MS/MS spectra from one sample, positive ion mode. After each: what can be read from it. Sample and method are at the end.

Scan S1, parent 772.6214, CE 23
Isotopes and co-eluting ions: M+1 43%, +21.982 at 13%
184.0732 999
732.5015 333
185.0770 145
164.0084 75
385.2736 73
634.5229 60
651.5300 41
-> [M+H]+ of PC O-36:2, C44H86NO7P (rule-based lipid annotation). tR 475 s.
Assigned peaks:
  385.2736: C25H37O3+
  184.0732: C5H15NO4P+

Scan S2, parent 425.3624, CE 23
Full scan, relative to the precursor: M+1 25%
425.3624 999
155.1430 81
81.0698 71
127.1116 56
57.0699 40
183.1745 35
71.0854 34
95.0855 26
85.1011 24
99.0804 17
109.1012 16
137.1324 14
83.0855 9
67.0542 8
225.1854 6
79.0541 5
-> Ion formula C26H49O4+; adduct and structure open. Possibly formed in the source. (p = 1.00). tR 476 s.
Assigned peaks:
  425.3624: C26H49O4+ (precursor)
  225.1854: C14H25O2+
  183.1745: C12H23O+
  155.1430: C10H19O+
  137.1324: C10H17+
  127.1116: C8H15O+
  109.1012: C8H13+
  99.0804: C6H11O+
  95.0855: C7H11+
  85.1011: C6H13+
  83.0855: C6H11+
  81.0698: C6H9+
  79.0541: C6H7+
  71.0854: C5H11+
  67.0542: C5H7+
  57.0699: C4H9+

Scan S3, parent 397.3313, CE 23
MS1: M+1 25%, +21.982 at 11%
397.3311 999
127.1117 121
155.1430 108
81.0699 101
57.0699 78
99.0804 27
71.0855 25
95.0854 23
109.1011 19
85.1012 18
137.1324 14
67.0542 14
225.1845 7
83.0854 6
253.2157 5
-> Ion formula C24H45O4+; adduct and structure open. Likely class: Fatty Acyls. Possibly formed in the source. (p = 0.99). tR 481 s.
Assigned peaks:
  397.3311: C24H45O4+ (precursor)
  253.2157: C16H29O2+
  225.1845: C14H25O2+
  155.1430: C10H19O+
  137.1324: C10H17+
  127.1117: C8H15O+
  109.1011: C8H13+
  99.0804: C6H11O+
  95.0854: C7H11+
  85.1012: C6H13+
  83.0854: C6H11+
  81.0699: C6H9+
  71.0855: C5H11+
  67.0542: C5H7+
  57.0699: C4H9+

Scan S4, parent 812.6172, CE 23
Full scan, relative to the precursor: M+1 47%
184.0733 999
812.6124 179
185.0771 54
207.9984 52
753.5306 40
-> Fragments are those of a phosphatidylcholine. Mass fits PC 38:3, C46H86NO8P, as [M+H]+. tR 483 s.
Assigned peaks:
  812.6124: C46H87NO8P+ (precursor)
  184.0733: C5H15NO4P+

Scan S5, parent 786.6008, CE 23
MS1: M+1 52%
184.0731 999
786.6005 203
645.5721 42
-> Ion formula C44H85NO8P+; adduct and structure open. Likely class: Glycerophospholipids. (p = 0.96). tR 483 s.
Assigned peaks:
  786.6005: C44H85NO8P+ (precursor)
  184.0731: C5H15NO4P+

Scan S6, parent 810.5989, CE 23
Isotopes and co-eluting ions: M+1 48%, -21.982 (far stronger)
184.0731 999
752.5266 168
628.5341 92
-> Ion formula C44H86NNaO8P+; adduct and structure open. Likely class: Glycerophospholipids. (p = 0.95). tR 484 s.

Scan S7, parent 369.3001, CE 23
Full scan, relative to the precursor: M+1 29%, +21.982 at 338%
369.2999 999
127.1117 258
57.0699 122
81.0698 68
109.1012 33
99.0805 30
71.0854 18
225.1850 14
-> Ion formula C22H41O4+; adduct and structure open. Likely class: Fatty Acyls. Possibly formed in the source. (p = 1.00). tR 484 s.
Assigned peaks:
  369.2999: C22H41O4+ (precursor)
  225.1850: C14H25O2+
  127.1117: C8H15O+
  109.1012: C8H13+
  99.0805: C6H11O+
  81.0698: C6H9+
  71.0854: C5H11+
  57.0699: C4H9+

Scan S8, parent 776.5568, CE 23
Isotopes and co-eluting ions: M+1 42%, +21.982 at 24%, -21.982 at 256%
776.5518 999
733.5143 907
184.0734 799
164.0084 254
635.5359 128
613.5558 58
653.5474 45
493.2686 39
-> Ion formula C43H80NNaO7P+; adduct and structure open. Likely class: Glycerophospholipids. This ion alone may not settle the call. (p = 0.98). tR 485 s.
Assigned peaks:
  776.5518: C43H80NNaO7P+ (precursor)
  733.5143: C41H75NaO7P+ (loss of C2H5N)
  635.5359: C41H72NaO3+
  613.5558: C41H73O3+
  493.2686: C25H43NaO6P+
  164.0084: C2H8NNaO4P+

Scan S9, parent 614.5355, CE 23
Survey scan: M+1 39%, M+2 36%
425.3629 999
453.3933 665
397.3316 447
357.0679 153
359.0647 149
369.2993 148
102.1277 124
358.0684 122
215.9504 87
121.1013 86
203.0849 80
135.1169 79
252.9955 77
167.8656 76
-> Ion formula C36H72NO6+; adduct and structure open. Likely class: Glycerolipids. (p = 1.00). tR 485 s.
Assigned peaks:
  453.3933: C28H53O4+
  425.3629: C26H49O4+
  397.3316: C24H45O4+
  369.2993: C22H41O4+
  135.1169: C10H15+
  121.1013: C9H13+

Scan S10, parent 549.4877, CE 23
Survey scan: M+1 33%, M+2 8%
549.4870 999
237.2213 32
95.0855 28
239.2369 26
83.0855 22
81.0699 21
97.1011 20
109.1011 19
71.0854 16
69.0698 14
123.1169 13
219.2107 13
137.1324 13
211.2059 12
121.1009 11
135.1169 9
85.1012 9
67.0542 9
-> Ion formula C35H65O4+; adduct and structure open. (p = 1.00). tR 485 s.
Assigned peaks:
  549.4870: C35H65O4+ (precursor)
  239.2369: C16H31O+
  237.2213: C16H29O+
  219.2107: C16H27+
  211.2059: C14H27O+
  137.1324: C10H17+
  135.1169: C10H15+
  123.1169: C9H15+
  121.1009: C9H13+
  109.1011: C8H13+
  97.1011: C7H13+
  95.0855: C7H11+
  85.1012: C6H13+
  83.0855: C6H11+
  81.0699: C6H9+
  71.0854: C5H11+
  69.0698: C5H9+
  67.0542: C5H7+

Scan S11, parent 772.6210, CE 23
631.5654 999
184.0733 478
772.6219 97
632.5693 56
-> [M+H]+ of PC O-36:2, C44H86NO7P. (p = 0.94). tR 486 s.
Assigned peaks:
  772.6219: C44H87NO7P+ (precursor)
  631.5654: C41H75O4+
  184.0733: C5H15NO4P+

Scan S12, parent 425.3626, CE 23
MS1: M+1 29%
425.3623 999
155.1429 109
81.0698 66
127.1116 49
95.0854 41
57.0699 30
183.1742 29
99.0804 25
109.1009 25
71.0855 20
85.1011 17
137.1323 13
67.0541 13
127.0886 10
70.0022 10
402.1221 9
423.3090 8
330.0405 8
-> Ion formula C26H49O4+; adduct and structure open. (p = 1.00). tR 489 s.
Assigned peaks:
  425.3623: C26H49O4+ (precursor)
  183.1742: C12H23O+
  155.1429: C10H19O+
  137.1323: C10H17+
  127.1116: C8H15O+
  109.1009: C8H13+
  99.0804: C6H11O+
  95.0854: C7H11+
  85.1011: C6H13+
  81.0698: C6H9+
  71.0855: C5H11+
  67.0541: C5H7+
  57.0699: C4H9+

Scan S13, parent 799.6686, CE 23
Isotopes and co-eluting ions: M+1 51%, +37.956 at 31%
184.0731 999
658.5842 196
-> [M+H]+ of SM 41:2;O2, C46H91N2O6P. (p = 0.99). tR 491 s.
Assigned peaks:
  184.0731: C5H15NO4P+

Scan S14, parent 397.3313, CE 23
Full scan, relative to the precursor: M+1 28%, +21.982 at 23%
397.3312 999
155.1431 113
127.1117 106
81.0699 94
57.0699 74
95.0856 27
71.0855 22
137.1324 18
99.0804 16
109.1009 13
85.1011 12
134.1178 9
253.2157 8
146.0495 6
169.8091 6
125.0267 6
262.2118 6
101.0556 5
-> Ion formula C24H45O4+; adduct and structure open. Likely class: Fatty Acyls. Possibly formed in the source. (p = 0.99). tR 492 s.
Assigned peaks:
  397.3312: C24H45O4+ (precursor)
  253.2157: C16H29O2+
  155.1431: C10H19O+
  137.1324: C10H17+
  127.1117: C8H15O+
  109.1009: C8H13+
  99.0804: C6H11O+
  95.0856: C7H11+
  85.1011: C6H13+
  81.0699: C6H9+
  71.0855: C5H11+
  57.0699: C4H9+

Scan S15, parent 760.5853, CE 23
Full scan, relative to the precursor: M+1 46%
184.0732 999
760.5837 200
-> [M+H]+ of PC 34:1, C42H82NO8P (rule-based lipid annotation). Sum composition; the individual chains are not resolved. tR 493 s.
Assigned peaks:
  760.5837: C42H83NO8P+ (precursor)
  184.0732: C5H15NO4P+

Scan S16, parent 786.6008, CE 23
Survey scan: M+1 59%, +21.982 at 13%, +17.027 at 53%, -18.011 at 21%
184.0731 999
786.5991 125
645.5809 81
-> Ion formula C44H85NO8P+; adduct and structure open. Likely class: Glycerophospholipids. (p = 0.99). tR 494 s.
Assigned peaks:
  786.5991: C44H85NO8P+ (precursor)
  645.5809: C42H77O4+
  184.0731: C5H15NO4P+

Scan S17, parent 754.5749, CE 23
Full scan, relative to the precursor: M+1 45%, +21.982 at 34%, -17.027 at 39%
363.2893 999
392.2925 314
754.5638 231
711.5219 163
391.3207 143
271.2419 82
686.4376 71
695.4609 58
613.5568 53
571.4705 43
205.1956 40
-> Ion C43H81NO7P+, likely [M+H]+ of C43H80NO7P; structure open. (p = 0.99). tR 494 s.
Assigned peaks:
  613.5568: C41H73O3+
  571.4705: C37H63O4+
  392.2925: C20H43NO4P+
  391.3207: C25H43O3+
  363.2893: C23H39O3+
  271.2419: C20H31+
  205.1956: C15H25+

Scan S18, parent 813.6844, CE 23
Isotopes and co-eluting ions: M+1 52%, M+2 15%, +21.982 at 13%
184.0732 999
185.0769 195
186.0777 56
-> Ion C47H94N2O6P+, likely [M+H]+ of C47H93N2O6P; structure open. (p = 0.97). tR 494 s.
Assigned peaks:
  184.0732: C5H15NO4P+

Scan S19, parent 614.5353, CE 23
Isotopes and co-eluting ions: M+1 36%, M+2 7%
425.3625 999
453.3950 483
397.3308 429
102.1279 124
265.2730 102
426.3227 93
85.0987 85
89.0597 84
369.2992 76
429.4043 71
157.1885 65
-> Ion formula C36H72NO6+; adduct and structure open. Likely class: Glycerolipids. (p = 1.00). tR 496 s.
Assigned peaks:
  453.3950: C28H53O4+
  425.3625: C26H49O4+
  397.3308: C24H45O4+
  369.2992: C22H41O4+

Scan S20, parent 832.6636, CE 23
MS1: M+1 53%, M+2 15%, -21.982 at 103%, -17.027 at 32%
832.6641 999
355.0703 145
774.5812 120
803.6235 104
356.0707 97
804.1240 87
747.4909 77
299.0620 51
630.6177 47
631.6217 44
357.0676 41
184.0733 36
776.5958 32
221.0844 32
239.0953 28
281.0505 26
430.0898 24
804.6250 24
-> Unknown. tR 496 s.

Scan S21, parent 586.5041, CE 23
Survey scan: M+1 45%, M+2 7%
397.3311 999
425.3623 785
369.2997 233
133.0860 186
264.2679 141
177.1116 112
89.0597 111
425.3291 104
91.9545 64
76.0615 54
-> Tentative composition C34H68NO6+. tR 496 s.
Assigned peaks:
  425.3623: C26H49O4+
  397.3311: C24H45O4+
  369.2997: C22H41O4+
  264.2679: C18H34N+

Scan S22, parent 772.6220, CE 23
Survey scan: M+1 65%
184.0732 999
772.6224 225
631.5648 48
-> [M+H]+ of PC O-36:2, C44H86NO7P (rule-based lipid annotation). Sum composition; the individual chains are not resolved. tR 498 s.
Assigned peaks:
  772.6224: C44H87NO7P+ (precursor)
  631.5648: C41H75O4+
  184.0732: C5H15NO4P+

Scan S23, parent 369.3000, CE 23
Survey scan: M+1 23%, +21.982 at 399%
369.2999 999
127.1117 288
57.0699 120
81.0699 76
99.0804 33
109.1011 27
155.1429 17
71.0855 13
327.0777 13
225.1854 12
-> Ion formula C22H41O4+; adduct and structure open. Likely class: Fatty Acyls. Possibly formed in the source. (p = 1.00). tR 499 s.
Assigned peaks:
  369.2999: C22H41O4+ (precursor)
  225.1854: C14H25O2+
  155.1429: C10H19O+
  127.1117: C8H15O+
  109.1011: C8H13+
  99.0804: C6H11O+
  81.0699: C6H9+
  71.0855: C5H11+
  57.0699: C4H9+

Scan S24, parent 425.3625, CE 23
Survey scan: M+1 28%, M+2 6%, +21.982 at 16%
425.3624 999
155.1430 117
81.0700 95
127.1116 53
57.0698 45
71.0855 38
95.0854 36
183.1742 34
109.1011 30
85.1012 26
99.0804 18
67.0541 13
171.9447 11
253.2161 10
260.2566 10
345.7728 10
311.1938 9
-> Ion formula C26H49O4+; adduct and structure open. Possibly formed in the source. (p = 1.00). tR 500 s.
Assigned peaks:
  425.3624: C26H49O4+ (precursor)
  253.2161: C16H29O2+
  183.1742: C12H23O+
  155.1430: C10H19O+
  127.1116: C8H15O+
  109.1011: C8H13+
  99.0804: C6H11O+
  95.0854: C7H11+
  85.1012: C6H13+
  81.0700: C6H9+
  71.0855: C5H11+
  67.0541: C5H7+
  57.0698: C4H9+

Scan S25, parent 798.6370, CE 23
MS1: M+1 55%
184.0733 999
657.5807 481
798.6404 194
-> ether phosphatidylcholine; PC O-38:3; C46H88NO7P; [M+H]+. Only the total of carbons and double bonds is known. tR 501 s.
Assigned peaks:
  798.6404: C46H89NO7P+ (precursor)
  657.5807: C43H77O4+
  184.0733: C5H15NO4P+

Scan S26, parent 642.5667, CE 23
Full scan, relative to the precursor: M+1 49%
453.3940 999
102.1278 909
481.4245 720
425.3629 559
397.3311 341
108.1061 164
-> Ion formula C38H76NO6+; adduct and structure open. Likely class: Glycerolipids. (p = 1.00). tR 502 s.
Assigned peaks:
  481.4245: C30H57O4+
  453.3940: C28H53O4+
  425.3629: C26H49O4+
  397.3311: C24H45O4+

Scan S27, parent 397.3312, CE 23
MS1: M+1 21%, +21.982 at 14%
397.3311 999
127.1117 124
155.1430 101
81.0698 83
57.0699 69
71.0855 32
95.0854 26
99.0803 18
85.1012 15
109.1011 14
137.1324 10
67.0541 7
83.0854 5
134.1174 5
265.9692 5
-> Ion formula C24H45O4+; adduct and structure open. Likely class: Fatty Acyls. (p = 0.99). tR 502 s.
Assigned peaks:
  397.3311: C24H45O4+ (precursor)
  155.1430: C10H19O+
  137.1324: C10H17+
  127.1117: C8H15O+
  109.1011: C8H13+
  99.0803: C6H11O+
  95.0854: C7H11+
  85.1012: C6H13+
  83.0854: C6H11+
  81.0698: C6H9+
  71.0855: C5H11+
  67.0541: C5H7+
  57.0699: C4H9+

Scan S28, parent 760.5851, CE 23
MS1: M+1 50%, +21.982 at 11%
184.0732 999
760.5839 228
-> Lipid: PC 34:1 (C42H82NO8P, [M+H]+). tR 503 s.
Assigned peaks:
  760.5839: C42H83NO8P+ (precursor)
  184.0732: C5H15NO4P+

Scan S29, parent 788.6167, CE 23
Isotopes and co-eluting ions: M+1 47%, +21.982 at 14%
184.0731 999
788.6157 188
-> [M+H]+ of PC 36:1, C44H86NO8P. (p = 0.92). tR 504 s.
Assigned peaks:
  788.6157: C44H87NO8P+ (precursor)
  184.0731: C5H15NO4P+

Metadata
Organism or sample type: Homo sapiens
Acquired on: Thermo Orbitrap Exploris 240
Study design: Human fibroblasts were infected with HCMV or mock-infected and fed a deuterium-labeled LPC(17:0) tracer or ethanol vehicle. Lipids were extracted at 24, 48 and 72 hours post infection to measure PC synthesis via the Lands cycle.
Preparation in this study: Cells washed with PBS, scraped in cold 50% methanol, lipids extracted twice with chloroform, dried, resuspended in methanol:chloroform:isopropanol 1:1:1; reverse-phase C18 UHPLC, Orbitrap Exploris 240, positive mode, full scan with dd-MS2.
Strain: HFF-hTERT fibroblasts
Material: cultured fibroblast cells
Treatment: mock infection
Time: 72 hours post infection
Title: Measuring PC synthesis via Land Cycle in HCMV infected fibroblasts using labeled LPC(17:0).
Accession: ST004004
